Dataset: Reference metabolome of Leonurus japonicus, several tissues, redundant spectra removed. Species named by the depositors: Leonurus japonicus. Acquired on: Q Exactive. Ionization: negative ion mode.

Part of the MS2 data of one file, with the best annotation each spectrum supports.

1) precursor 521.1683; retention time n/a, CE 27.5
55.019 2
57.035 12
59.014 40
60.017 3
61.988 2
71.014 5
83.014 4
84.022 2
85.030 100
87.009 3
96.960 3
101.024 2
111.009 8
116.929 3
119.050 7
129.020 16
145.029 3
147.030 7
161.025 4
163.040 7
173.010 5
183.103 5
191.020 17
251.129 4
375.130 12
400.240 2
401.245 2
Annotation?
C25H29O12-; most likely C25H30O12 as [M-H]-. No structure assigned.
Assigned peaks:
- m/z 375.130 C16H23O10-
- m/z 251.129 C14H19O4-
- m/z 191.020 C6H7O7-
- m/z 183.103 C10H15O3-
- m/z 173.010 C6H5O6-
- m/z 163.040 C9H7O3-
- m/z 147.030 C5H7O5-
- m/z 129.020 C5H5O4-
- m/z 119.050 C8H7O-
- m/z 111.009 C5H3O3-
- m/z 85.030 C4H5O2-
- m/z 83.014 C4H3O2-
- m/z 71.014 C3H3O2-
- m/z 59.014 C2H3O2-
- m/z 57.035 C3H5O-

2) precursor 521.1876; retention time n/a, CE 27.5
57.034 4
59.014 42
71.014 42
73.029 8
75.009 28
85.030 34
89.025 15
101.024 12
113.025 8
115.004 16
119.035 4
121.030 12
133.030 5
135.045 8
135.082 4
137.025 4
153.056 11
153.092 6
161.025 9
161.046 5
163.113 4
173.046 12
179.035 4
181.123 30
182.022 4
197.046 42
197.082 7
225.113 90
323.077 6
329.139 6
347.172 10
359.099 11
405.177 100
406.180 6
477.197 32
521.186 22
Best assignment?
Composition C22H33O14-; not identified further.
Assigned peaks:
- m/z 521.186 precursor
- m/z 477.197 C21H33O12- loss of CO2
- m/z 405.177 C18H29O10-
- m/z 359.099 C15H19O10-
- m/z 347.172 C16H27O8-
- m/z 329.139 C19H21O5-
- m/z 225.113 C12H17O4-
- m/z 197.082 C10H13O4-
- m/z 197.046 C9H9O5-
- m/z 181.123 C11H17O2-
- m/z 179.035 C9H7O4-
- m/z 173.046 C7H9O5-
- m/z 163.113 C11H15O-
- m/z 161.046 C6H9O5-
- m/z 161.025 C9H5O3-
- m/z 153.092 C9H13O2-
- m/z 153.056 C8H9O3-
- m/z 135.082 C9H11O-
- m/z 135.045 C8H7O2-
- m/z 133.030 C8H5O2-
- m/z 121.030 C7H5O2-
- m/z 115.004 C4H3O4-
- m/z 113.025 C5H5O3-
- m/z 101.024 C4H5O3-
- m/z 89.025 C3H5O3-
- m/z 85.030 C4H5O2-
- m/z 75.009 C2H3O3-
- m/z 73.029 C3H5O2-
- m/z 71.014 C3H3O2-
- m/z 59.014 C2H3O2-
- m/z 57.034 C3H5O-

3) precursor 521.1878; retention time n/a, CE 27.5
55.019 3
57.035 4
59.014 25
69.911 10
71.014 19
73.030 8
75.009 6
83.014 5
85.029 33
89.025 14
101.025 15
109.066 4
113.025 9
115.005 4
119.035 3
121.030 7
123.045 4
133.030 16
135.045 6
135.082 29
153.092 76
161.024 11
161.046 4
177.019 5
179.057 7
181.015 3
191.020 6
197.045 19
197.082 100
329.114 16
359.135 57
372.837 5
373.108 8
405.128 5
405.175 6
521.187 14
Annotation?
Composition C22H33O14-; not identified further.
Assigned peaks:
- m/z 521.187 precursor
- m/z 359.135 C16H23O9-
- m/z 197.082 C10H13O4-
- m/z 197.045 C9H9O5-
- m/z 191.020 C6H7O7-
- m/z 179.057 C6H11O6-
- m/z 177.019 C9H5O4-
- m/z 161.046 C6H9O5-
- m/z 161.024 C9H5O3-
- m/z 153.092 C9H13O2-
- m/z 135.082 C9H11O-
- m/z 135.045 C8H7O2-
- m/z 133.030 C8H5O2-
- m/z 123.045 C7H7O2-
- m/z 121.030 C7H5O2-
- m/z 115.005 C4H3O4-
- m/z 113.025 C5H5O3-
- m/z 101.025 C4H5O3-
- m/z 89.025 C3H5O3-
- m/z 85.029 C4H5O2-
- m/z 83.014 C4H3O2-
- m/z 75.009 C2H3O3-
- m/z 73.030 C3H5O2-
- m/z 71.014 C3H3O2-
- m/z 59.014 C2H3O2-

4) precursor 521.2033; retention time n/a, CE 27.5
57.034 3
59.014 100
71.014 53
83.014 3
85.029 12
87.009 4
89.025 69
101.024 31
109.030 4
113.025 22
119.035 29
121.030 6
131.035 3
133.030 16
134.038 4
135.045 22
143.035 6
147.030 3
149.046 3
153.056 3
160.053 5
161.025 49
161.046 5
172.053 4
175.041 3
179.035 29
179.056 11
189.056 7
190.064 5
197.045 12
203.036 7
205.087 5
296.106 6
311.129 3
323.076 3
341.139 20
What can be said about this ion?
C26H33O11-; most likely C26H34O11 as [M-H]-. No structure assigned.
Assigned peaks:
- m/z 341.139 C20H21O5-
- m/z 205.087 C12H13O3-
- m/z 203.036 C11H7O4-
- m/z 197.045 C9H9O5-
- m/z 189.056 C11H9O3-
- m/z 179.056 C6H11O6-
- m/z 179.035 C9H7O4-
- m/z 161.046 C6H9O5-
- m/z 161.025 C9H5O3-
- m/z 143.035 C6H7O4-
- m/z 135.045 C8H7O2-
- m/z 133.030 C8H5O2-
- m/z 121.030 C7H5O2-
- m/z 119.035 C4H7O4-
- m/z 113.025 C5H5O3-
- m/z 101.024 C4H5O3-
- m/z 89.025 C3H5O3-
- m/z 87.009 C3H3O3-
- m/z 85.029 C4H5O2-
- m/z 71.014 C3H3O2-
- m/z 59.014 C2H3O2-

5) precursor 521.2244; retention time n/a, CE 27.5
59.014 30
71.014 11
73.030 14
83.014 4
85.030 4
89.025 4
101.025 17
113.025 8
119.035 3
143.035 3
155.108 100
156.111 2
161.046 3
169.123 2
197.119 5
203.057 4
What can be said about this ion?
Composition C23H37O13-; not identified further.
Assigned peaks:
- m/z 197.119 C11H17O3-
- m/z 155.108 C9H15O2-
- m/z 113.025 C5H5O3-
- m/z 101.025 C4H5O3-
- m/z 89.025 C3H5O3-
- m/z 85.030 C4H5O2-
- m/z 73.030 C3H5O2-
- m/z 71.014 C3H3O2-
- m/z 59.014 C2H3O2-

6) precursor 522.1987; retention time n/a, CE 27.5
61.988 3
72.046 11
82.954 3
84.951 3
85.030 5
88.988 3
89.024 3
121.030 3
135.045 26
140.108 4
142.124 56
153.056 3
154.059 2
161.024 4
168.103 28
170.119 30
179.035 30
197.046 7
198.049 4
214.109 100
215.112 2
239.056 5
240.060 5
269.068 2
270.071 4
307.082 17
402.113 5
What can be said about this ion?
Formula C25H33NO11 ([M-H]-), rings plus double bonds: 10. No structure assigned.
Assigned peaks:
- m/z 307.082 C15H15O7-
- m/z 239.056 C11H11O6-
- m/z 214.109 C10H16NO4-
- m/z 197.046 C9H9O5-
- m/z 179.035 C9H7O4-
- m/z 170.119 C9H16NO2-
- m/z 168.103 C9H14NO2-
- m/z 161.024 C9H5O3-
- m/z 142.124 C8H16NO-
- m/z 135.045 C8H7O2-
- m/z 85.030 C4H5O2-
- m/z 72.046 C3H6NO-

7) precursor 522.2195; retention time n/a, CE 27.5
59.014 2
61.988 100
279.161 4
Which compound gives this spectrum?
Precursor ion composition C22H36NO13-; no structure assigned.

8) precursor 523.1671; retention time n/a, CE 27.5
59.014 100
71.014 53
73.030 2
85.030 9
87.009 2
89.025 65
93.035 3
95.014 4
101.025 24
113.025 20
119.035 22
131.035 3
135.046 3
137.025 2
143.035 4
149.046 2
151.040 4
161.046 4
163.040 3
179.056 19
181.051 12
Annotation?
Composition C21H31O15-; not identified further.
Assigned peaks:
- m/z 181.051 C9H9O4-
- m/z 179.056 C6H11O6-
- m/z 161.046 C6H9O5-
- m/z 143.035 C6H7O4-
- m/z 119.035 C4H7O4-
- m/z 113.025 C5H5O3-
- m/z 101.025 C4H5O3-
- m/z 95.014 C5H3O2-
- m/z 89.025 C3H5O3-
- m/z 85.030 C4H5O2-
- m/z 71.014 C3H3O2-
- m/z 59.014 C2H3O2-
